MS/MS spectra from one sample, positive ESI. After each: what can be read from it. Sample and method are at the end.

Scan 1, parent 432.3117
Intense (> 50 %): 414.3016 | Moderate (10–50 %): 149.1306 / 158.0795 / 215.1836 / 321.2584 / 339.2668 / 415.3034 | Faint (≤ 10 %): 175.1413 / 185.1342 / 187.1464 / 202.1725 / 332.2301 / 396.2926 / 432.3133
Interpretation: Ion formula C26H42NO4+; adduct and structure open. It comes off at 3.7 min.
Peak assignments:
m/z 432.3133 precursor
m/z 414.3016 C26H40NO3+ (H2O lost)
m/z 396.2926 C26H38NO2+ (2 H2O lost)
m/z 339.2668 C24H35O+ (C2H7NO3 lost)
m/z 321.2584 C24H33+ (C2H9NO4 lost)
m/z 187.1464 C14H19+
m/z 185.1342 C14H17+
m/z 158.0795 C7H12NO3+

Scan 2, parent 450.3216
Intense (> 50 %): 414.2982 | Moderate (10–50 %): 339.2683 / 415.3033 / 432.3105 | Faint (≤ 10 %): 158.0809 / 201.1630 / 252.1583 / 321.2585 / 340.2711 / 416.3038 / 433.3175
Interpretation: [M+H]+, C26H43NO5, C12(C)CCC3C(C(O)CC4CC(O)CCC43C)C1CCC2C(C)CCC(=O)NCC(=O)O, Glycoursodeoxycholic acid [level 2] Alternative with the same formula: Glycohyodeoxycholic acid (CC(CCC(=O)NCC(=O)O)C1CCC2C3CC(O)C4CC(O)CCC4(C)C3CCC12C). Compound class: Steroids and steroid derivatives. It comes off at 3.7 min.
Peak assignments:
m/z 432.3105 C26H42NO4+ (H2O lost)
m/z 414.2982 C26H40NO3+ (2 H2O lost)
m/z 339.2683 C24H35O+ (C2H9NO4 lost)
m/z 321.2585 C24H33+ (C2H11NO5 lost)
m/z 252.1583 C14H22NO3+ (C12H22O2 lost)
m/z 201.1630 C15H21+
m/z 158.0809 C7H12NO3+

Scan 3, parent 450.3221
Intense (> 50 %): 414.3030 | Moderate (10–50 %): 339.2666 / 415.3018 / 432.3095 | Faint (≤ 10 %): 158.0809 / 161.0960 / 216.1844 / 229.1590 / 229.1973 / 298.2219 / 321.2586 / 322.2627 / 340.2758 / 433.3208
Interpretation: [M+H]+ of C26H43NO5: Glycoursodeoxycholic acid, CC(CCC(=O)NCC(=O)O)C1CCC2C3C(O)CC4CC(O)CCC4(C)C3CCC12C, or an isomer much like it. Likely class: Steroids and steroid derivatives. It comes off at 3.8 min.
Peak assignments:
m/z 432.3095 C26H42NO4+ (H2O lost)
m/z 414.3030 C26H40NO3+ (2 H2O lost)
m/z 339.2666 C24H35O+ (C2H9NO4 lost)
m/z 321.2586 C24H33+ (C2H11NO5 lost)
m/z 229.1973 C17H25+
m/z 229.1590 C16H21O+
m/z 161.0960 C11H13O+
m/z 158.0809 C7H12NO3+

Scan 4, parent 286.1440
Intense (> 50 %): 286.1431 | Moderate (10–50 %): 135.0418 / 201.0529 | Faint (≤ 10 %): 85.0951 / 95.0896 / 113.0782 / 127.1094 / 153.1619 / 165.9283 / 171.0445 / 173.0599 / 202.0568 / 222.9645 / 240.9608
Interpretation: Ion formula C17H20NO3+; adduct and structure open. Likely class: Benzodioxoles. It comes off at 3.9 min.
Peak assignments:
m/z 286.1431 precursor
m/z 201.0529 C12H9O3+ (C5H11N lost)
m/z 173.0599 C11H9O2+ (C6H11NO lost)
m/z 171.0445 C11H7O2+ (C6H13NO lost)

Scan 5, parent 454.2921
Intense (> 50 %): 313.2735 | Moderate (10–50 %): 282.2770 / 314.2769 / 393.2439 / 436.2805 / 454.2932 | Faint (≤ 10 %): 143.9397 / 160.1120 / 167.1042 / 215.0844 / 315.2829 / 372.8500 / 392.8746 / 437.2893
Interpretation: Level 3: LPE 16:0 | C21H44NO7P | [M+H]+. It comes off at 4.3 min.
Peak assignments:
m/z 454.2932 precursor
m/z 436.2805 C21H43NO6P+ (H2O lost)
m/z 393.2439 C19H38O6P+ (C2H7NO lost)
m/z 313.2735 C19H37O3+ (C2H8NO4P lost)
m/z 282.2770 C18H36NO+ (C3H9O6P lost)
m/z 160.1120 C11H14N+

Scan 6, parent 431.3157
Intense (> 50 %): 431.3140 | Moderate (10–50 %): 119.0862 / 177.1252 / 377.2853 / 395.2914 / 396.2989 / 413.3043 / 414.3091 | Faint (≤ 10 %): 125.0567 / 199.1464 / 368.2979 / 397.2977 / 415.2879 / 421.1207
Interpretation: Ion formula C27H43O4+; adduct and structure open. It comes off at 4.4 min.
Peak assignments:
m/z 431.3140 precursor
m/z 415.2879 C26H39O4+ (CH4 lost)
m/z 413.3043 C27H41O3+ (H2O lost)
m/z 395.2914 C27H39O2+ (2 H2O lost)
m/z 377.2853 C27H37O+ (3 H2O lost)
m/z 199.1464 C15H19+
m/z 119.0862 C9H11+

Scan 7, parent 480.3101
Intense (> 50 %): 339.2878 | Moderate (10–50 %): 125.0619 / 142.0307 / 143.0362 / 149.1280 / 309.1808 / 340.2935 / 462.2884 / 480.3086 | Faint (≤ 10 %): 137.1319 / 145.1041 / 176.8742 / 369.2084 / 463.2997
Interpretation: Fragments are those of a lysophosphatidylethanolamine. Mass fits LPE 18:1, C23H46NO7P, as [M+H]+. It comes off at 4.4 min.
Peak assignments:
m/z 480.3086 precursor
m/z 339.2878 C21H39O3+ (C2H8NO4P lost)
m/z 309.1808 C14H30O5P+ (C9H17NO2 lost)
m/z 137.1319 C10H17+

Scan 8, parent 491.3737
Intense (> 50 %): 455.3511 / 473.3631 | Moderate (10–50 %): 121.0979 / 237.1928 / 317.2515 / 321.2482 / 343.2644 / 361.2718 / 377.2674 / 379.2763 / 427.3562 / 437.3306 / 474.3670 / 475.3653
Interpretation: Ion formula C30H51O5+; adduct and structure open. It comes off at 4.8 min.
Peak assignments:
m/z 473.3631 C30H49O4+ (H2O lost)
m/z 455.3511 C30H47O3+ (2 H2O lost)
m/z 437.3306 C26H45O5+ (C4H6 lost)
m/z 427.3562 C29H47O2+ (CH2O2 + H2O lost)
m/z 377.2674 C23H37O4+ (C7H14O lost)
m/z 361.2718 C23H37O3+ (C7H14O2 lost)
m/z 343.2644 C23H35O2+ (C7H16O3 lost)

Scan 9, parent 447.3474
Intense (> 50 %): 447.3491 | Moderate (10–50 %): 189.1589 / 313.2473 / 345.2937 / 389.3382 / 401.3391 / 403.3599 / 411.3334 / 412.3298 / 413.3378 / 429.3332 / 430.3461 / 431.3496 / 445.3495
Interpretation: Best ion formula, uncertain: C28H47O4+. It comes off at 5.4 min.
Peak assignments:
m/z 447.3491 precursor
m/z 429.3332 C28H45O3+ (H2O lost)
m/z 403.3599 C27H47O2+ (CO2 lost)
m/z 401.3391 C27H45O2+ (CH2O2 lost)
m/z 389.3382 C26H45O2+ (C2H2O2 lost)

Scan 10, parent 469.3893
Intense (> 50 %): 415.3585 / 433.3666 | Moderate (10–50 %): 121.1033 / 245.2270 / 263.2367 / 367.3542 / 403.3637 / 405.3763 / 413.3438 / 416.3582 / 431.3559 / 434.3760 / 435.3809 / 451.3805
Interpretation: Best ion formula, uncertain: C28H53O5+. It comes off at 5.4 min.
Peak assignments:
m/z 451.3805 C28H51O4+ (H2O lost)
m/z 433.3666 C28H49O3+ (2 H2O lost)
m/z 415.3585 C28H47O2+ (3 H2O lost)
m/z 405.3763 C27H49O2+ (CH2O2 + H2O lost)
m/z 367.3542 C24H47O2+ (C4H6O3 lost)
m/z 263.2367 C18H31O+
m/z 245.2270 C18H29+

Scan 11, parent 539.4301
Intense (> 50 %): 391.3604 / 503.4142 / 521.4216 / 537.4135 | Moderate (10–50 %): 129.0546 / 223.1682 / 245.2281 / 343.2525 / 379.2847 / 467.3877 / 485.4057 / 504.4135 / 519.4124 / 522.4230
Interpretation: Best ion formula, uncertain: C32H59O6+. It comes off at 5.4 min.
Peak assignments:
m/z 521.4216 C32H57O5+ (H2O lost)
m/z 503.4142 C32H55O4+ (2 H2O lost)
m/z 467.3877 C32H51O2+ (H8O4 lost)
m/z 391.3604 C26H47O2+ (C6H12O4 lost)
m/z 379.2847 C23H39O4+ (C9H20O2 lost)
m/z 245.2281 C18H29+
m/z 223.1682 C14H23O2+
m/z 129.0546 C6H9O3+

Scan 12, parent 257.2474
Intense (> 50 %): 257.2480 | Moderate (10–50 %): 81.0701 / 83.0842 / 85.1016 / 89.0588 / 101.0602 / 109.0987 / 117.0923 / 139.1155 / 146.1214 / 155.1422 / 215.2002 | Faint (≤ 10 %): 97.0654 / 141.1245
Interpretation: Likely formula C16H32O2 ([M+H]+, ion C16H33O2+). Likely class: Fatty Acyls. It comes off at 5.4 min.
Ranked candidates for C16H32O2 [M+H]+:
Methyl pentadecanoate, CCCCCCCCCCCCCCC(=O)OC, p=0.10
Palmitic acid, CCCCCCCCCCCCCCCC(=O)O, p=0.04
none of these, p=0.86
Peak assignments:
m/z 257.2480 precursor
m/z 215.2002 C13H27O2+ (C3H6 lost)
m/z 155.1422 C10H19O+ (C6H14O lost)
m/z 117.0923 C6H13O2+ (C10H20 lost)
m/z 101.0602 C5H9O2+ (C11H24 lost)
m/z 97.0654 C6H9O+ (C10H24O lost)
m/z 85.1016 C6H13+ (C10H20O2 lost)
m/z 83.0842 C6H11+ (C10H22O2 lost)
m/z 81.0701 C6H9+ (C10H24O2 lost)

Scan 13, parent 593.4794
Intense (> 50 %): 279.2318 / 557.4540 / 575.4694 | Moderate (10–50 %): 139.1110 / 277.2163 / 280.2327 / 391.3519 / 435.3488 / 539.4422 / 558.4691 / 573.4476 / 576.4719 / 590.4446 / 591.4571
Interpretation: Ion formula C36H65O6+; adduct and structure open. It comes off at 5.5 min.
Peak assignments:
m/z 575.4694 C36H63O5+ (H2O lost)
m/z 557.4540 C36H61O4+ (2 H2O lost)
m/z 539.4422 C36H59O3+ (3 H2O lost)
m/z 435.3488 C27H47O4+ (C9H18O2 lost)
m/z 279.2318 C18H31O2+
m/z 277.2163 C18H29O2+
m/z 139.1110 C9H15O+

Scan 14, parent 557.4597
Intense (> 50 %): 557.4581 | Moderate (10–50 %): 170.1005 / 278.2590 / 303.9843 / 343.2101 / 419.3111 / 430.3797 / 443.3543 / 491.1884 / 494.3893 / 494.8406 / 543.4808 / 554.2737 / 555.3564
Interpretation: Not annotated. It comes off at 5.8 min.

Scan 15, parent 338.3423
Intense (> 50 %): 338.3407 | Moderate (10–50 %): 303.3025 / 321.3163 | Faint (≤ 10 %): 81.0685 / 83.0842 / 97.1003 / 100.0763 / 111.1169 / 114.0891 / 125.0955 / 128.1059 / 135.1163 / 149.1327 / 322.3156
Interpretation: [M+H]+ of FA 22:1 amide, C22H43NO. It comes off at 5.9 min.
Peak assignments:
m/z 338.3407 precursor
m/z 321.3163 C22H41O+ (NH3 lost)
m/z 303.3025 C22H39+ (H2O + NH3 lost)
m/z 149.1327 C11H17+ (C11H27NO lost)
m/z 135.1163 C10H15+
m/z 128.1059 C7H14NO+
m/z 125.0955 C8H13O+
m/z 111.1169 C8H15+
m/z 100.0763 C5H10NO+
m/z 97.1003 C7H13+
m/z 83.0842 C6H11+
m/z 81.0685 C6H9+

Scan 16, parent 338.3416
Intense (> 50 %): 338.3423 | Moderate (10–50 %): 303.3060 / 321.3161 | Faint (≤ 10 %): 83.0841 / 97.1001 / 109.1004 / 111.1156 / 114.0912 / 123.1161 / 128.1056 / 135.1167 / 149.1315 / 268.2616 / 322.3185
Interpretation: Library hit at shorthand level: FA 22:1 amide | C22H43NO | [M+H]+. It comes off at 5.9 min.
Peak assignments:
m/z 338.3423 precursor
m/z 321.3161 C22H41O+ (NH3 lost)
m/z 303.3060 C22H39+ (H2O + NH3 lost)
m/z 268.2616 C17H34NO+ (C5H10 lost)
m/z 149.1315 C11H17+ (C11H27NO lost)
m/z 135.1167 C10H15+
m/z 128.1056 C7H14NO+
m/z 123.1161 C9H15+
m/z 114.0912 C6H12NO+
m/z 111.1156 C8H15+
m/z 109.1004 C8H13+
m/z 97.1001 C7H13+
m/z 83.0841 C6H11+

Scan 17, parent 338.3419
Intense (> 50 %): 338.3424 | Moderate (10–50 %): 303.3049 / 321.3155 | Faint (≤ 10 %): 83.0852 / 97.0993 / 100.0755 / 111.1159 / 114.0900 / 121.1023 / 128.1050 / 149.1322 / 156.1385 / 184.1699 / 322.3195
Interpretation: [M+H]+ of FA 22:1 amide, C22H43NO; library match, given at the level the spectrum supports. (fatty acid amide). It comes off at 5.9 min.
Peak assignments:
m/z 338.3424 precursor
m/z 321.3155 C22H41O+ (NH3 lost)
m/z 303.3049 C22H39+ (H2O + NH3 lost)
m/z 184.1699 C11H22NO+ (C11H22 lost)
m/z 156.1385 C9H18NO+ (C13H26 lost)
m/z 149.1322 C11H17+ (C11H27NO lost)
m/z 121.1023 C9H13+
m/z 114.0900 C6H12NO+
m/z 111.1159 C8H15+
m/z 100.0755 C5H10NO+
m/z 83.0852 C6H11+

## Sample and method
Species: Homo sapiens
Instrument: maXis
Dataset: DrugMetabolism
MassIVE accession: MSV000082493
